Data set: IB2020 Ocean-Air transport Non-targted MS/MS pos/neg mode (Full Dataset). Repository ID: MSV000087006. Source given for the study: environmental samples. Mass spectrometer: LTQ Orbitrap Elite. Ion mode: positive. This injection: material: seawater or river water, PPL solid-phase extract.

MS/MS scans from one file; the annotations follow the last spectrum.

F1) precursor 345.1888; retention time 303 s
273.1665 16 C12H26NaO5+ loss of C3H4O2
274.1698 2
345.1870 100 C15H30NaO7+ (precursor)
F2) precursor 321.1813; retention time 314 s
108.0804 11 C7H10N+
126.0910 32 C7H12NO+
136.0753 4
150.0910 44 C9H12NO+
168.1015 100 C9H14NO2+
169.1050 6
178.0859 62 C10H12NO2+
179.0893 4
196.0965 34 C10H14NO3+
233.1645 6 C14H21N2O+ loss of C3H4O3
261.1594 10 C15H21N2O2+ loss of C2H4O2
275.1750 43 C16H23N2O2+ loss of CH2O2
276.1786 5
285.1595 4 C17H21N2O2+ loss of 2 H2O
293.1855 8 C16H25N2O3+ loss of CO
303.1698 25 C17H23N2O3+ loss of H2O
321.1818 6 C17H25N2O4+ (precursor)
F3) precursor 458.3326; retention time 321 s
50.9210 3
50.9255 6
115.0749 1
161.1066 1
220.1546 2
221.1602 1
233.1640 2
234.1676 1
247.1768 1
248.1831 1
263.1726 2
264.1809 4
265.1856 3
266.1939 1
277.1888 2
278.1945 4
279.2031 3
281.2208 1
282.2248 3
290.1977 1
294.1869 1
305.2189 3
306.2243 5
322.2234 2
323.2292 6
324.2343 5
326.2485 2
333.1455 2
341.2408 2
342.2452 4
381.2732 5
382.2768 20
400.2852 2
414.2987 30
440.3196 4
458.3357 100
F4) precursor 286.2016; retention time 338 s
60.0805 5 C3H10N+
85.0280 73 C4H5O2+
86.0313 3
97.1007 5 C7H13+
125.0956 4 C8H13O+
144.1015 4 C7H14NO2+
227.1275 38 C12H19O4+ loss of C3H9N
228.1308 5
286.2010 100 C15H28NO4+ (precursor)
F5) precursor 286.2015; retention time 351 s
60.0803 3 C3H10N+
85.0278 54 C4H5O2+
97.1005 4 C7H13+
125.0954 3 C8H13O+
144.1012 3 C7H14NO2+
227.1268 36 C12H19O4+ loss of C3H9N
286.2003 100 C15H28NO4+ (precursor)
F6) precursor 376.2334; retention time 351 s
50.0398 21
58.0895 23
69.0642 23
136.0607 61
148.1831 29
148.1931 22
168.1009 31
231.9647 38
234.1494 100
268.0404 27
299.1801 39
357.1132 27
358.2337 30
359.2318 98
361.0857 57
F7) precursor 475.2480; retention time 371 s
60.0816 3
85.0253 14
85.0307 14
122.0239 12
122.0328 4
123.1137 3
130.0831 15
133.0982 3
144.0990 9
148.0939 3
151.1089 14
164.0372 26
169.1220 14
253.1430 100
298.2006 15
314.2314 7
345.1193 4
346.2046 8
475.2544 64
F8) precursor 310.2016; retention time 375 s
85.0282 100 C4H5O2+
88.1106 7
121.1004 21 C9H13+
127.1675 12
149.0961 8 C10H13O+
157.0484 9 C7H9O4+
163.9429 6
163.9587 9
167.1061 8 C10H15O2+
246.0478 7
251.1275 50 C14H19O4+ loss of C3H9N
253.7307 7
298.0732 10
310.2032 65 C17H28NO4+ (precursor)
F9) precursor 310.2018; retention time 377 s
60.0804 3 C3H10N+
85.0279 78 C4H5O2+
93.0693 5 C7H9+
103.0386 3 C4H7O3+
105.0694 3 C8H9+
107.0850 3 C8H11+
121.1007 16 C9H13+
131.0853 4 C10H11+
144.1015 6 C7H14NO2+
149.0956 13 C10H13O+
157.0491 15 C7H9O4+
167.1062 7 C10H15O2+
251.1271 37 C14H19O4+ loss of C3H9N
310.2027 100 C17H28NO4+ (precursor)
F10) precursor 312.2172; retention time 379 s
60.0805 3 C3H10N+
67.0539 1
81.0694 1
85.0280 28 C4H5O2+
86.0313 2
93.0695 2 C7H9+
123.1164 26 C9H15+
124.1197 3
144.1016 2 C7H14NO2+
151.1114 5 C10H15O+
169.1219 8 C10H17O2+
253.1431 30 C14H21O4+ loss of C3H9N
254.1464 5
294.2624 1
312.2169 100 C17H30NO4+ (precursor)
F11) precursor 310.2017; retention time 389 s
60.0805 3
81.0696 4
85.0280 100 C4H5O2+
86.0313 5
93.0695 6 C7H9+
103.0386 4
105.0695 4 C8H9+
107.0851 3
121.1009 18 C9H13+
131.0853 6 C10H11+
144.1016 5 C7H14NO2+
149.0959 12 C10H13O+
157.0493 18 C7H9O4+
251.1277 27 C14H19O4+ loss of C3H9N
252.1309 5
310.2014 70 C17H28NO4+ (precursor)
F12) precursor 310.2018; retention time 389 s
60.0805 4
81.0695 4 C6H9+
85.0281 100 C4H5O2+
86.0313 7
93.0695 5 C7H9+
103.0387 3
105.0695 4
121.1009 17 C9H13+
131.0852 5 C10H11+
144.1017 6 C7H14NO2+
149.0959 13 C10H13O+
157.0493 18 C7H9O4+
167.1064 3
251.1277 28 C14H19O4+ loss of C3H9N
252.1311 9
292.0714 4
310.2018 75 C17H28NO4+ (precursor)
F13) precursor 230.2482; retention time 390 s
212.2369 15 C14H30N+ loss of H2O
213.2404 2
230.2474 100 C14H32NO+ (precursor)
F14) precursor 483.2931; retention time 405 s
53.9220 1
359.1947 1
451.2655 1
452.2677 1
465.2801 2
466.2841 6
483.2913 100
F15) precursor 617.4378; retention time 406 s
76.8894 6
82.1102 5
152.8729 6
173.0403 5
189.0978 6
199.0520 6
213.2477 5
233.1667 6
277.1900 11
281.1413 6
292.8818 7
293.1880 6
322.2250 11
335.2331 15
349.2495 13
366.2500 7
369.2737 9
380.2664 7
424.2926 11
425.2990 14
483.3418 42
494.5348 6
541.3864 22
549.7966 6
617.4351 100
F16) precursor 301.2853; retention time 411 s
103.1226 3 C5H15N2+
238.2158 19 C15H28NO+ loss of C2H9NO
256.2265 61 C15H30NO2+ loss of C2H7N
282.0080 2
283.2736 15 C17H35N2O+ loss of H2O
290.0145 2
301.2839 100 C17H37N2O2+ (precursor)
F17) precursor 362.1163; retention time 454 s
121.0643 28 C8H9O+
138.9940 100 C7H4ClO+ from *C(=O)c1ccc(Cl)cc1
161.0958 15 C11H13O+
180.9935 5
207.1020 8
276.0780 56 C15H15ClNO2+ from *Oc1ccc(CCNC(=O)c2ccc(Cl)cc2)cc1
284.1338 5
297.1338 5
316.1090 66 C18H19ClNO2+ loss of CH2O2
358.4287 7
F18) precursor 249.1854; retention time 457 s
83.0488 1 C5H7O+
85.0644 3 C5H9O+
95.0851 1 C7H11+
99.0800 8 C6H11O+
107.0851 2 C8H11+
109.1008 1 C8H13+
119.0853 1 C9H11+
121.1008 3 C9H13+
123.0801 1 C8H11O+
133.1008 2 C10H13+
135.0801 1 C9H11O+
135.1165 1 C10H15+
137.0958 1 C9H13O+
147.1165 3 C11H15+
149.1321 1 C11H17+
151.1114 13 C10H15O+ loss of C6H10O
152.1148 1
161.0958 1 C11H13O+ loss of C5H12O
165.1270 18 C11H17O+ loss of C5H8O
166.1304 1
173.1323 2 C13H17+ loss of C3H8O2
175.1114 2 C12H15O+ loss of C4H10O
187.1478 1 C14H19+ loss of C2H6O2
189.1270 3 C13H17O+ loss of C3H8O
189.1634 4 C14H21+ loss of C2H4O2
191.1427 6 C13H19O+ loss of C3H6O
193.1219 1 C12H17O2+ loss of C4H8
203.1791 1 C15H23+ loss of CH2O2
205.1583 8 C14H21O+ loss of C2H4O
206.1614 1
207.1376 1 C13H19O2+ loss of C3H6
207.1740 3 C14H23O+ loss of C2H2O
213.1632 1 C16H21+ loss of 2 H2O
231.1739 10 C16H23O+ loss of H2O
232.1771 1
249.1843 100 C16H25O2+ (precursor)

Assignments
F1 (345.1888): Likely formula C15H30O7 ([M+Na]+, ion C15H30NaO7+). Estimated probability 0.99.
Chance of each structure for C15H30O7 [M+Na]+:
  CCCCOCCOCCOCCOCCOCCC(=O)O 0.49
  other 0.51
F2 (321.1813): Likely formula C17H24N2O4 ([M+H]+, ion C17H25N2O4+). Estimated probability 0.92.
F3 (458.3326): Unassigned.
F4 (286.2016): The ion is C15H28NO4+. Class: Fatty Acyls.
F5 (286.2015): The ion is C15H28NO4+. Class: Fatty Acyls.
F6 (376.2334): No confident match or formula.
F7 (475.2480): No confident match or formula.
F8 (310.2016): The ion is C17H28NO4+. Class: Fatty Acyls. Estimated probability 0.99.
F9 (310.2018): CAR 10:3, C17H27NO4, [M+H]+; acylcarnitine by its class-specific fragments.
F10 (312.2172): acylcarnitine; CAR 10:2; C17H29NO4; [M+H]+.
F11 (310.2017): Level 3: CAR 10:3 | C17H27NO4 | [M+H]+.
F12 (310.2018): CAR 10:3, C17H27NO4, [M+H]+; acylcarnitine by its class-specific fragments.
F13 (230.2482): Likely formula C14H31NO ([M+H]+, ion C14H32NO+).
F14 (483.2931): Unknown.
F15 (617.4378): No annotation.
F16 (301.2853): Likely formula C17H36N2O2 ([M+H]+, ion C17H37N2O2+).
F17 (362.1163): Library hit: bezafibrate; C19H20ClNO4; [M+H]+; CC(C)(Oc1ccc(CCNC(=O)c2ccc(Cl)cc2)cc1)C(=O)O. No standard was run, so an isomer is possible.
F18 (249.1854): The ion is C16H25O2+.
